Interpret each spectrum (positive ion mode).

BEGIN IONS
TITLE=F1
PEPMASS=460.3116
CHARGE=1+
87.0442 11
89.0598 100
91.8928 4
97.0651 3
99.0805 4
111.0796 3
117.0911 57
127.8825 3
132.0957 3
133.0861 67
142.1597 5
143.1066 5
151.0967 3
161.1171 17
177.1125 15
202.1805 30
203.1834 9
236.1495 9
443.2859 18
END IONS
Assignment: Ion formula C20H46NO10+; adduct and structure open. Likely class: Organooxygen compounds. Elutes at 290 s.
Peak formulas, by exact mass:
  87.0442 C4H7O2+
  89.0598 C4H9O2+
  99.0805 C6H11O+
  117.0911 C6H13O2+
  133.0861 C6H13O3+
  143.1066 C8H15O2+
  161.1171 C8H17O3+
  177.1125 C8H17O4+
  202.1805 C11H24NO2+
  236.1495 C10H22NO5+
  443.2859 C20H43O10+ (NH3 lost)

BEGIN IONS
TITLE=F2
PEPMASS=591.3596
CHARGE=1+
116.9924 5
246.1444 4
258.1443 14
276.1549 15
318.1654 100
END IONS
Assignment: No confident match or formula. Elutes at 290 s.

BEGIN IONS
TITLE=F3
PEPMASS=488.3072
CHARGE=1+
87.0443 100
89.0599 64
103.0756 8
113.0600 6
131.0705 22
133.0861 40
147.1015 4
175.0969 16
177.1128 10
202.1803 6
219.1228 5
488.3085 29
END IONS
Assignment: Likely formula C21H42O11 ([M+NH4]+, ion C21H46NO11+). Elutes at 292 s.
Ranked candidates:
  OCCOCCOCCOCCOCCOCCOCCOCCOCCOCC1CO1 as [M+NH4]+, p=0.12
  COCCOCCOCCOCCOCCOCCOCCOCCOCCC(=O)OC as [M+NH4]+, p=0.09
  NCOCCOCCOCCOCCOCCOCCOCCOCCOCCOCCO as [M+H]+, p=0.05
  something else, p=0.74
Peak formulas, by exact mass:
  87.0443 C4H7O2+
  89.0599 C4H9O2+
  103.0756 C5H11O2+
  113.0600 C6H9O2+
  131.0705 C6H11O3+
  133.0861 C6H13O3+
  147.1015 C7H15O3+
  175.0969 C8H15O4+
  177.1128 C8H17O4+
  202.1803 C11H24NO2+
  219.1228 C10H19O5+
  488.3085 C21H46NO11+ (precursor)

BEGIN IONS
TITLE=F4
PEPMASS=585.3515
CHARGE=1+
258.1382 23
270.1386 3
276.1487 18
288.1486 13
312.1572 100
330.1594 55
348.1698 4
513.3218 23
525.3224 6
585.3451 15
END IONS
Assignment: Unassigned. Elutes at 293 s.

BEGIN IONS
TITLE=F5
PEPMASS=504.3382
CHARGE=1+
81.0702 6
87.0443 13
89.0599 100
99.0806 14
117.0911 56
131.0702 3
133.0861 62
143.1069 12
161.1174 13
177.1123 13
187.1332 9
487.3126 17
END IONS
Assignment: Likely formula C22H46O11 ([M+NH4]+, ion C22H50NO11+). Likely class: Organooxygen compounds. Elutes at 298 s.
Peak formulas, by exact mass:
  81.0702 C6H9+
  87.0443 C4H7O2+
  89.0599 C4H9O2+
  99.0806 C6H11O+
  117.0911 C6H13O2+
  133.0861 C6H13O3+
  143.1069 C8H15O2+
  161.1174 C8H17O3+
  177.1123 C8H17O4+
  187.1332 C10H19O3+
  487.3126 C22H47O11+ (NH3 lost)

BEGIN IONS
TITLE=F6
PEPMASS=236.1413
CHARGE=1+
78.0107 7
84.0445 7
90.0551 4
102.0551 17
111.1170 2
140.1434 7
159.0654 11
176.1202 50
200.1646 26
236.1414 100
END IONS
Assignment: Likely formula C11H22ClNO2 ([M+H]+, ion C11H23ClNO2+). Likely class: Carboxylic acids and derivatives. Elutes at 298 s.
Peak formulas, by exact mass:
  78.0107 C2H5ClN+ (C9H18O2 lost)
  84.0445 C4H6NO+ (C7H17ClO lost)
  90.0551 C3H8NO2+ (C8H15Cl lost)
  102.0551 C4H8NO2+ (C7H15Cl lost)
  140.1434 C9H18N+ (C2H5ClO2 lost)
  176.1202 C9H19ClN+ (C2H4O2 lost)
  200.1646 C11H22NO2+ (HCl lost)
  236.1414 C11H23ClNO2+ (precursor)

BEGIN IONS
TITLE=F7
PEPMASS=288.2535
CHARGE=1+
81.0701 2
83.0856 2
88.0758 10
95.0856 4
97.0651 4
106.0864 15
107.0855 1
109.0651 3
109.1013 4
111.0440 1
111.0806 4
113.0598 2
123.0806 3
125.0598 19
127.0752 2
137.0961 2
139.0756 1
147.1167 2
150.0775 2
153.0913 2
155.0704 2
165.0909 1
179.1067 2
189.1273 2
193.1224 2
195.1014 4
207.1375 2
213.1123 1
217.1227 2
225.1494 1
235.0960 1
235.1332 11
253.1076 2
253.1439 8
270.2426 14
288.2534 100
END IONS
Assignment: Ion formula C16H34NO3+; adduct and structure open. Elutes at 299 s.
Peak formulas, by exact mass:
  81.0701 C6H9+
  83.0856 C6H11+
  88.0758 C4H10NO+
  95.0856 C7H11+ (C9H23NO3 lost)
  97.0651 C6H9O+ (C10H25NO2 lost)
  106.0864 C4H12NO2+ (C12H22O lost)
  107.0855 C8H11+ (C8H23NO3 lost)
  109.0651 C7H9O+ (C9H25NO2 lost)
  109.1013 C8H13+ (C8H21NO3 lost)
  111.0440 C6H7O2+ (C10H27NO lost)
  111.0806 C7H11O+ (C9H23NO2 lost)
  113.0598 C6H9O2+ (C10H25NO lost)
  123.0806 C8H11O+ (C8H23NO2 lost)
  125.0598 C7H9O2+ (C9H25NO lost)
  127.0752 C7H11O2+ (C9H23NO lost)
  137.0961 C9H13O+ (C7H21NO2 lost)
  139.0756 C8H11O2+ (C8H23NO lost)
  147.1167 C11H15+ (C5H19NO3 lost)
  153.0913 C9H13O2+ (C7H21NO lost)
  270.2426 C16H32NO2+ (H2O lost)
  288.2534 C16H34NO3+ (precursor)

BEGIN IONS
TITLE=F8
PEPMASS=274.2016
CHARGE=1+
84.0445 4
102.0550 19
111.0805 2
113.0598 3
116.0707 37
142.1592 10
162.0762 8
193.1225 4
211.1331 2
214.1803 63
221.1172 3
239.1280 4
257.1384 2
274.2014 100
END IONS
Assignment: Likely formula C14H27NO4 ([M+H]+, ion C14H28NO4+). Likely class: Carboxylic acids and derivatives. Elutes at 300 s.
Ranked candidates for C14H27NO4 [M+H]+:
  3-[2-carboxyethyl(octyl)amino]propanoic acid, CCCCCCCCN(CCC(=O)O)CCC(=O)O, p=0.36
  3-[2-carboxyethyl(2-ethylhexyl)amino]propanoic acid, CCCCC(CC)CN(CCC(=O)O)CCC(=O)O, p=0.18
  something else, p=0.46
Peak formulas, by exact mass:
  84.0445 C4H6NO+ (C10H22O3 lost)
  102.0550 C4H8NO2+ (C10H20O2 lost)
  113.0598 C6H9O2+ (C8H19NO2 lost)
  116.0707 C5H10NO2+ (C9H18O2 lost)
  142.1592 C9H20N+ (C5H8O4 lost)
  162.0762 C6H12NO4+ (C8H16 lost)
  193.1225 C12H17O2+ (C2H11NO2 lost)
  214.1803 C12H24NO2+ (C2H4O2 lost)
  274.2014 C14H28NO4+ (precursor)

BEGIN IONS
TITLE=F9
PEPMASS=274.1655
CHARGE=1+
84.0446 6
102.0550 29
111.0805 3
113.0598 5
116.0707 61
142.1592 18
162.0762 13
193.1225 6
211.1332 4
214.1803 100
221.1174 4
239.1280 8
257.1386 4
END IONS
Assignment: Ion formula C13H24NO5+; adduct and structure open. Elutes at 301 s.
Peak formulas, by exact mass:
  113.0598 C6H9O2+ (C7H15NO3 lost)
  162.0762 C6H12NO4+ (C7H12O lost)
  193.1225 C12H17O2+ (CH7NO3 lost)
  221.1174 C13H17O3+ (2 H2O + NH3 lost)
  239.1280 C13H19O4+ (H2O + NH3 lost)
  257.1386 C13H21O5+ (NH3 lost)

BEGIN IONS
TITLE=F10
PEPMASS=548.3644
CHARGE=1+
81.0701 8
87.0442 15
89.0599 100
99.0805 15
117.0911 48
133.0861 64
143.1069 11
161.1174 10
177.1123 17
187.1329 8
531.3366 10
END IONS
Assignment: Likely formula C24H50O12 ([M+NH4]+, ion C24H54NO12+). Likely class: Organooxygen compounds. Elutes at 306 s.
Peak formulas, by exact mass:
  81.0701 C6H9+
  87.0442 C4H7O2+
  89.0599 C4H9O2+
  99.0805 C6H11O+
  117.0911 C6H13O2+
  133.0861 C6H13O3+
  143.1069 C8H15O2+
  161.1174 C8H17O3+
  177.1123 C8H17O4+
  187.1329 C10H19O3+
  531.3366 C24H51O12+ (NH3 lost)

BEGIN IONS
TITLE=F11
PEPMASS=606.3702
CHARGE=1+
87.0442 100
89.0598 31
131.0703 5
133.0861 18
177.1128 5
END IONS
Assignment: Likely formula C26H52O14 ([M+NH4]+, ion C26H56NO14+). Likely class: Carboxylic acids and derivatives. Elutes at 306 s.
Ranked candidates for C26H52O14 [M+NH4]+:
  CC(=O)OCCOCCOCCOCCOCCOCCOCCOCCOCCOCCOCCOCCO (in silico), p=0.23
  something else, p=0.77
Peak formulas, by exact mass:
  87.0442 C4H7O2+
  89.0598 C4H9O2+
  131.0703 C6H11O3+
  133.0861 C6H13O3+
  177.1128 C8H17O4+

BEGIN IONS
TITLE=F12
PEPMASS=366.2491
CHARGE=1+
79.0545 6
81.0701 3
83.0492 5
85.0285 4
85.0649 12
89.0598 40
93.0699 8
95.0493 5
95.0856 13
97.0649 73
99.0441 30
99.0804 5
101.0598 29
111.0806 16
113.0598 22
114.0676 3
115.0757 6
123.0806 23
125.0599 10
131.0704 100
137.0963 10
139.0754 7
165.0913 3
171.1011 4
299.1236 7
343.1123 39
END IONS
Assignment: Likely formula C17H32O7 ([M+NH4]+, ion C17H36NO7+). Elutes at 307 s.
Peak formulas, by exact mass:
  79.0545 C6H7+
  83.0492 C5H7O+
  85.0649 C5H9O+
  89.0598 C4H9O2+
  93.0699 C7H9+
  95.0493 C6H7O+
  95.0856 C7H11+
  97.0649 C6H9O+
  99.0441 C5H7O2+
  99.0804 C6H11O+
  101.0598 C5H9O2+
  111.0806 C7H11O+
  113.0598 C6H9O2+
  115.0757 C6H11O2+
  123.0806 C8H11O+
  125.0599 C7H9O2+
  131.0704 C6H11O3+
  137.0963 C9H13O+
  139.0754 C8H11O2+

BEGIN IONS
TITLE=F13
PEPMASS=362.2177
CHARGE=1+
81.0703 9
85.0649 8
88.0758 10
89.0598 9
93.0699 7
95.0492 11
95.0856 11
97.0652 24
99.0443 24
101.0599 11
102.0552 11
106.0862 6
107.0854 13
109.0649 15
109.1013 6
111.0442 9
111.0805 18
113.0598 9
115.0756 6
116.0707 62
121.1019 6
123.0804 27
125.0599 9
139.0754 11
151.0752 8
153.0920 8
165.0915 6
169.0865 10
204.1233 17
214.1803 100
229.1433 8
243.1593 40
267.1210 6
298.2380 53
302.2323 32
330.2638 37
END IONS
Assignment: Ion formula C17H32NO7+; adduct and structure open. Elutes at 308 s.
Peak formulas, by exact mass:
  81.0703 C6H9+
  85.0649 C5H9O+
  89.0598 C4H9O2+
  93.0699 C7H9+
  95.0492 C6H7O+
  95.0856 C7H11+
  97.0652 C6H9O+
  99.0443 C5H7O2+
  101.0599 C5H9O2+
  107.0854 C8H11+
  109.0649 C7H9O+
  109.1013 C8H13+
  111.0442 C6H7O2+
  111.0805 C7H11O+
  113.0598 C6H9O2+
  115.0756 C6H11O2+
  121.1019 C9H13+
  123.0804 C8H11O+
  125.0599 C7H9O2+
  139.0754 C8H11O2+
  151.0752 C9H11O2+
  153.0920 C9H13O2+
  165.0915 C10H13O2+ (C7H19NO5 lost)
  169.0865 C9H13O3+ (C8H19NO4 lost)
  204.1233 C9H18NO4+ (C8H14O3 lost)
  214.1803 C12H24NO2+ (C5H8O5 lost)
  229.1433 C12H21O4+ (C5H11NO3 lost)
  243.1593 C13H23O4+ (C4H9NO3 lost)

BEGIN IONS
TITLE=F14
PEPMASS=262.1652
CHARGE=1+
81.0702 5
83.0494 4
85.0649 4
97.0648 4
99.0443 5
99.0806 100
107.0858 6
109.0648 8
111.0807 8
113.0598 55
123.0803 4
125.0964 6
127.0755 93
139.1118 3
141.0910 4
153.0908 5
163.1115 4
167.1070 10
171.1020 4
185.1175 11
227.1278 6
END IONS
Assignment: Ion formula C12H24NO5+; adduct and structure open. Elutes at 308 s.
Peak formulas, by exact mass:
  81.0702 C6H9+ (C6H15NO5 lost)
  85.0649 C5H9O+ (C7H15NO4 lost)
  97.0648 C6H9O+ (C6H15NO4 lost)
  99.0443 C5H7O2+ (C7H17NO3 lost)
  99.0806 C6H11O+ (C6H13NO4 lost)
  107.0858 C8H11+ (C4H13NO5 lost)
  109.0648 C7H9O+ (C5H15NO4 lost)
  111.0807 C7H11O+ (C5H13NO4 lost)
  113.0598 C6H9O2+ (C6H15NO3 lost)
  123.0803 C8H11O+ (C4H13NO4 lost)
  125.0964 C8H13O+ (C4H11NO4 lost)
  127.0755 C7H11O2+ (C5H13NO3 lost)
  153.0908 C9H13O2+ (C3H11NO3 lost)
  167.1070 C10H15O2+ (C2H9NO3 lost)
  185.1175 C10H17O3+ (C2H7NO2 lost)
  227.1278 C12H19O4+ (H2O + NH3 lost)

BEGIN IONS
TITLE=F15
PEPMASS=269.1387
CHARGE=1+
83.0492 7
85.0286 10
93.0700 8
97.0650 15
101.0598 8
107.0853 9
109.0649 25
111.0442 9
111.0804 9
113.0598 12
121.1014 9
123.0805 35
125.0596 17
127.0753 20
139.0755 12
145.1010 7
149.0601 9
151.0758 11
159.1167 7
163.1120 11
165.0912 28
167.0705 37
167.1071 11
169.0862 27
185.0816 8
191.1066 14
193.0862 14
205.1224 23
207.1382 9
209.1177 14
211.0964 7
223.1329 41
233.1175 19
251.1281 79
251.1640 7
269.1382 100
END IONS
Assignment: Ion formula C14H21O5+; adduct and structure open. Elutes at 309 s.
Peak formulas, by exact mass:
  83.0492 C5H7O+ (C9H14O4 lost)
  85.0286 C4H5O2+ (C10H16O3 lost)
  93.0700 C7H9+ (C7H12O5 lost)
  97.0650 C6H9O+ (C8H12O4 lost)
  101.0598 C5H9O2+ (C9H12O3 lost)
  107.0853 C8H11+ (C6H10O5 lost)
  109.0649 C7H9O+ (C7H12O4 lost)
  111.0442 C6H7O2+ (C8H14O3 lost)
  111.0804 C7H11O+ (C7H10O4 lost)
  113.0598 C6H9O2+ (C8H12O3 lost)
  121.1014 C9H13+ (C5H8O5 lost)
  123.0805 C8H11O+ (C6H10O4 lost)
  125.0596 C7H9O2+ (C7H12O3 lost)
  127.0753 C7H11O2+ (C7H10O3 lost)
  139.0755 C8H11O2+ (C6H10O3 lost)
  145.1010 C11H13+ (C3H8O5 lost)
  149.0601 C9H9O2+ (C5H12O3 lost)
  151.0758 C9H11O2+ (C5H10O3 lost)
  159.1167 C12H15+ (C2H6O5 lost)
  163.1120 C11H15O+ (C3H6O4 lost)
  165.0912 C10H13O2+ (C4H8O3 lost)
  167.0705 C9H11O3+ (C5H10O2 lost)
  167.1071 C10H15O2+ (C4H6O3 lost)
  169.0862 C9H13O3+ (C5H8O2 lost)
  185.0816 C9H13O4+ (C5H8O lost)
  191.1066 C12H15O2+ (C2H6O3 lost)
  193.0862 C11H13O3+ (C3H8O2 lost)
  205.1224 C13H17O2+ (CH2O2 + H2O lost)
  207.1382 C13H19O2+ (CH2O3 lost)
  209.1177 C12H17O3+ (C2H4O2 lost)
  211.0964 C11H15O4+ (C3H6O lost)
  223.1329 C13H19O3+ (CH2O2 lost)
  233.1175 C14H17O3+ (2 H2O lost)
  251.1281 C14H19O4+ (H2O lost)
  269.1382 C14H21O5+ (precursor)

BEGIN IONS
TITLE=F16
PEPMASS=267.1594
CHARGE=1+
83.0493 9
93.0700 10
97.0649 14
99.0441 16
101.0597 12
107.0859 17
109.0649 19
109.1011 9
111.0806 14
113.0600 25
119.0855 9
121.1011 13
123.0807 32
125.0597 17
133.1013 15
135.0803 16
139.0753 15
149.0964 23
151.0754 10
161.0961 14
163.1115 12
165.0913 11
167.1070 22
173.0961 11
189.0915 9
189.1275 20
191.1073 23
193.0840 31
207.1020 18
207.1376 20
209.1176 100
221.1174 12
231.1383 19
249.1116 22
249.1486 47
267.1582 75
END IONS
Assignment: Ion formula C15H23O4+; adduct and structure open. Elutes at 310 s.
Peak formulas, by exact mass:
  83.0493 C5H7O+ (C10H16O3 lost)
  93.0700 C7H9+ (C8H14O4 lost)
  97.0649 C6H9O+ (C9H14O3 lost)
  99.0441 C5H7O2+ (C10H16O2 lost)
  101.0597 C5H9O2+ (C10H14O2 lost)
  107.0859 C8H11+ (C7H12O4 lost)
  109.0649 C7H9O+ (C8H14O3 lost)
  109.1011 C8H13+ (C7H10O4 lost)
  111.0806 C7H11O+ (C8H12O3 lost)
  113.0600 C6H9O2+ (C9H14O2 lost)
  119.0855 C9H11+ (C6H12O4 lost)
  121.1011 C9H13+ (C6H10O4 lost)
  123.0807 C8H11O+ (C7H12O3 lost)
  125.0597 C7H9O2+ (C8H14O2 lost)
  133.1013 C10H13+ (C5H10O4 lost)
  135.0803 C9H11O+ (C6H12O3 lost)
  139.0753 C8H11O2+ (C7H12O2 lost)
  149.0964 C10H13O+ (C5H10O3 lost)
  151.0754 C9H11O2+ (C6H12O2 lost)
  161.0961 C11H13O+ (C4H10O3 lost)
  163.1115 C11H15O+ (C4H8O3 lost)
  165.0913 C10H13O2+ (C5H10O2 lost)
  167.1070 C10H15O2+ (C5H8O2 lost)
  173.0961 C12H13O+ (C3H10O3 lost)
  189.0915 C12H13O2+ (C3H10O2 lost)
  189.1275 C13H17O+ (C2H6O3 lost)
  191.1073 C12H15O2+ (C3H8O2 lost)
  207.1020 C12H15O3+ (C3H8O lost)
  207.1376 C13H19O2+ (C2H4O2 lost)
  209.1176 C12H17O3+ (C3H6O lost)
  221.1174 C13H17O3+ (C2H6O lost)
  231.1383 C15H19O2+ (2 H2O lost)
  249.1486 C15H21O3+ (H2O lost)
  267.1582 C15H23O4+ (precursor)

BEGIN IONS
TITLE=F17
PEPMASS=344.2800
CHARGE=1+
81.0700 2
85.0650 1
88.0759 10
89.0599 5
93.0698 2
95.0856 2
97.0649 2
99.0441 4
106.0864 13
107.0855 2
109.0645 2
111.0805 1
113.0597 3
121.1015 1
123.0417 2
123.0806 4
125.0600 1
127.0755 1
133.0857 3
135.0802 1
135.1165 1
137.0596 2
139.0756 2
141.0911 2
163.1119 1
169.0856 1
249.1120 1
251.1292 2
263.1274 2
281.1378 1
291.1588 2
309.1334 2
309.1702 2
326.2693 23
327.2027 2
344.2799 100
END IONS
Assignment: Ion formula C19H38NO4+; adduct and structure open. Elutes at 311 s.
Peak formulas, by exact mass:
  81.0700 C6H9+
  85.0650 C5H9O+
  88.0759 C4H10NO+
  93.0698 C7H9+
  95.0856 C7H11+
  97.0649 C6H9O+
  99.0441 C5H7O2+
  106.0864 C4H12NO2+
  107.0855 C8H11+
  109.0645 C7H9O+
  111.0805 C7H11O+
  113.0597 C6H9O2+
  121.1015 C9H13+
  123.0806 C8H11O+
  125.0600 C7H9O2+
  127.0755 C7H11O2+
  135.0802 C9H11O+
  135.1165 C10H15+
  137.0596 C8H9O2+
  139.0756 C8H11O2+
  141.0911 C8H13O2+
  163.1119 C11H15O+ (C8H23NO3 lost)
  169.0856 C9H13O3+ (C10H25NO lost)
  326.2693 C19H36NO3+ (H2O lost)
  344.2799 C19H38NO4+ (precursor)

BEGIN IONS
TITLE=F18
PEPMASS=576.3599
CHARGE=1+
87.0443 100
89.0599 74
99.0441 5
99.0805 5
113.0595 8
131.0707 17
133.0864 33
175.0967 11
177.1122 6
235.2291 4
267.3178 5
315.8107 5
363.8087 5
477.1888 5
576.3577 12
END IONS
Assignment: Likely formula C25H50O13 ([M+NH4]+, ion C25H54NO13+). Elutes at 312 s.
Ranked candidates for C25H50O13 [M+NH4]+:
  COCCOCCOCCOCCOCCOCCOCCOCCOCCOCCOCCC(=O)OC, p=0.05
  OCCOCCOCCOCCOCCOCCOCCOCCOCCOCCOCCOCC1CO1, p=0.05
  CCOC(=O)CCOCCOCCOCCOCCOCCOCCOCCOCCOCCOCCO, p=0.05
  COCCOCCOCCOCCOCCOCCOCCOCCOCCOCCOCCOC(C)=O, p=0.03
  something else, p=0.82
Peak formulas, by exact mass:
  87.0443 C4H7O2+
  89.0599 C4H9O2+
  99.0441 C5H7O2+
  99.0805 C6H11O+
  113.0595 C6H9O2+
  131.0707 C6H11O3+
  133.0864 C6H13O3+
  175.0967 C8H15O4+
  177.1122 C8H17O4+
  576.3577 C25H54NO13+ (precursor)

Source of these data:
Source given for the study: Ocean Environmental Samples
Instrument: Q Exactive
Study design: Environmental ocean samples from a plumes and blooms study were profiled by untargeted LC-MS on a Q Exactive. Domoic acid and related standards are included as reference compounds.
Method: Q Exactive LC-MS
Dataset: 220420 PlumesBlooms EnvMetabOrbi
